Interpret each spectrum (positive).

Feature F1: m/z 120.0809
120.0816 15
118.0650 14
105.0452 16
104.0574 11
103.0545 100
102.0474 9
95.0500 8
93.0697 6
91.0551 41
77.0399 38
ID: Ion formula C8H10N+; adduct and structure open. Possibly formed in the source. (p = 1.00). Retention 1.3 min.
Fragment ions: 91.0551 = C7H7+ (loss of CH3N) | 93.0697 = C7H9+ (loss of HCN) | 103.0545 = C8H7+ (loss of NH3)

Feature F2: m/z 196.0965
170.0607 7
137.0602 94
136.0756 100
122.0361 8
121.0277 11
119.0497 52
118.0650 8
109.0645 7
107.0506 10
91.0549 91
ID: [M+H]+ of Tyrosine methyl ester (C10H13NO3); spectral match. COC(=O)C(N)Cc1ccc(O)cc1 Isomers are not excluded. Retention 1.8 min.
Fragment ions: 91.0549 = C7H7+ benzyl/tropylium | 109.0645 = C7H9O+ (piece *Cc1ccc(O)cc1) | 118.0650 = C8H8N+ (loss of C2H6O3) | 119.0497 = C8H7O+ (loss of C2H7NO2) | 121.0277 = C7H5O2+ (loss of C3H9NO) | 136.0756 = C8H10NO+ tyrosine immonium | 137.0602 = C8H9O2+ (loss of C2H5NO)

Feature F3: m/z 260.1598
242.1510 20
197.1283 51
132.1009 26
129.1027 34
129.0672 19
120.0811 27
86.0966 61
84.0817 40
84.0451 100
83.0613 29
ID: C11H22N3O4+; most likely C11H21N3O4 as [M+H]+. No structure assigned. (p = 0.97). Retention 1.5 min.
Fragment ions: 83.0613 = C4H7N2+ | 84.0451 = C4H6NO+ | 84.0817 = C5H10N+ | 86.0966 = C5H12N+ | 197.1283 = C10H17N2O2+ (loss of CH5NO2) | 242.1510 = C11H20N3O3+ (loss of H2O)

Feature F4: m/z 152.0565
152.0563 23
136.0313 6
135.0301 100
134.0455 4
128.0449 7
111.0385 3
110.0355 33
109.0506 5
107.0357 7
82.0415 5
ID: Neutral formula C5H5N5O ([M+H]+); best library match guanine, SMILES Nc1nc(=O)c2[nH]cnc2[nH]1. The isomer Isoguanine (Nc1nc(=O)[nH]c2nc[nH]c12) fits about as well. Retention 1.0 min.
Fragment ions: 109.0506 = C4H5N4+ (loss of HNCO) | 110.0355 = C4H4N3O+ (loss of CH2N2) | 134.0455 = C5H4N5+ (loss of H2O) | 135.0301 = C5H3N4O+ (loss of NH3) | 152.0563 = C5H6N5O+ (precursor)

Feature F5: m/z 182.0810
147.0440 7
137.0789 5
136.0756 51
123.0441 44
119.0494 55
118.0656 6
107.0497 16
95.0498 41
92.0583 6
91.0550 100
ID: Neutral formula C9H11NO3 ([M+H]+); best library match Tyrosine, SMILES NC(Cc1ccc(O)cc1)C(=O)O. Regioisomers cannot be ruled out by MS2. Retention 0.9 min.
Fragment ions: 91.0550 = C7H7+ benzyl/tropylium | 95.0498 = C6H7O+ (piece *c1ccc(O)cc1) | 107.0497 = C7H7O+ hydroxybenzyl | 118.0656 = C8H8N+ (loss of CH2O2 + H2O) | 119.0494 = C8H7O+ (loss of CH5NO2) | 123.0441 = C7H7O2+ (loss of C2H5NO) | 136.0756 = C8H10NO+ tyrosine immonium | 147.0440 = C9H7O2+ (loss of H2O + NH3)

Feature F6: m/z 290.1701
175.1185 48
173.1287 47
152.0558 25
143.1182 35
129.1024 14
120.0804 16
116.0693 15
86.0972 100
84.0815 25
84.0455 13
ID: Ion formula C12H24N3O5+; adduct and structure open. (p = 0.91). Retention 1.6 min.
Fragment ions: 84.0455 = C4H6NO+ | 84.0815 = C5H10N+ | 86.0972 = C5H12N+ | 143.1182 = C7H15N2O+ | 152.0558 = C4H10NO5+ | 173.1287 = C8H17N2O2+

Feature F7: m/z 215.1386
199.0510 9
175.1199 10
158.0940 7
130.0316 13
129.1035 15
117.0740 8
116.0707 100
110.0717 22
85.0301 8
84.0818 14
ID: Ion formula C10H19N2O3+; adduct and structure open. Possibly formed in the source. (p = 0.95). Retention 1.1 min.
Fragment ions: 84.0818 = C5H10N+ | 116.0707 = C5H10NO2+ (loss of C5H9NO)

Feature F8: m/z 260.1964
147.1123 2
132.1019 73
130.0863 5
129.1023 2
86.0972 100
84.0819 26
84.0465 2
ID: Ion formula C12H26N3O3+; adduct and structure open. (p = 0.96). Retention 1.0 min.
Fragment ions: 84.0819 = C5H10N+ | 86.0972 = C5H12N+ | 130.0863 = C6H12NO2+ | 132.1019 = C6H14NO2+

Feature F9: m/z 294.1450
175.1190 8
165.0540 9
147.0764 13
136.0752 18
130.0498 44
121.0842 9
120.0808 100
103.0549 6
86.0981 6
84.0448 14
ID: Level 3: C14H19N3O4 | [M+H]+ | Phe-Gln or isomer | NC(=O)CCC(NC(=O)C(N)Cc1ccccc1)C(=O)O. Retention 1.2 min.
Fragment ions: 84.0448 = C4H6NO+ | 130.0498 = C5H8NO3+ | 136.0752 = C8H10NO+ | 147.0764 = C5H11N2O3+

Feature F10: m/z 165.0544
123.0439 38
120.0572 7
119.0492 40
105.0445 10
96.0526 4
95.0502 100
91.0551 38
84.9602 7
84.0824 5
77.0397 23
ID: Ion formula C9H9O3+; adduct and structure open. This ion alone may not settle the call. (p = 0.95). Retention 0.7 min.
Fragment ions: 91.0551 = C7H7+ (loss of C2H2O3) | 95.0502 = C6H7O+ (loss of C3H2O2) | 119.0492 = C8H7O+ (loss of CH2O2) | 123.0439 = C7H7O2+ (loss of C2H2O)

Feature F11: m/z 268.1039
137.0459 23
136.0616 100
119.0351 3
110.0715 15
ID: Best structure, with high confidence: Adenosine, Nc1ncnc2c1ncn2C1OC(CO)C(O)C1O (C10H13N5O4, [M+H]+). (p = 0.91). Retention 1.0 min.
Fragment ions: 110.0715 = C5H8N3+ | 136.0616 = C5H6N5+ protonated adenine | 137.0459 = C5H5N4O+
Structure candidates for C10H13N5O4 [M+H]+, most likely first: Adenosine, Nc1ncnc2c1ncn2C1OC(CO)C(O)C1O 0.91 | not listed 0.09

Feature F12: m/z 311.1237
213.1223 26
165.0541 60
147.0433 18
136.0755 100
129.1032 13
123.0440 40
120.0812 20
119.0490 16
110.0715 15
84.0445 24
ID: Best structure, with high confidence: Glutamyltyrosine, NC(CCC(=O)NC(Cc1ccc(O)cc1)C(=O)O)C(=O)O (C14H18N2O6, [M+H]+). Likely class: Carboxylic acids and derivatives. (p = 0.93). Retention 1.6 min.
Fragment ions: 84.0445 = C4H6NO+ | 119.0490 = C8H7O+ | 123.0440 = C7H7O2+ | 136.0755 = C8H10NO+ tyrosine immonium | 147.0433 = C9H7O2+ | 165.0541 = C9H9O3+ (piece *C(Cc1ccc(O)cc1)C(=O)O)
Structure candidates for C14H18N2O6 [M+H]+, most likely first: Glutamyltyrosine, NC(CCC(=O)NC(Cc1ccc(O)cc1)C(=O)O)C(=O)O 0.93 | not listed 0.07

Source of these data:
Sample origin: Kyphosus cinerascens
MS platform: maXis
Preparation in this study: Gut section extracts analysed by untargeted LC-MS/MS on a maXis qTOF instrument; extraction blanks included.
Setting: wild-caught
Material: pyloric caeca
Treatment: wild diet
Dataset: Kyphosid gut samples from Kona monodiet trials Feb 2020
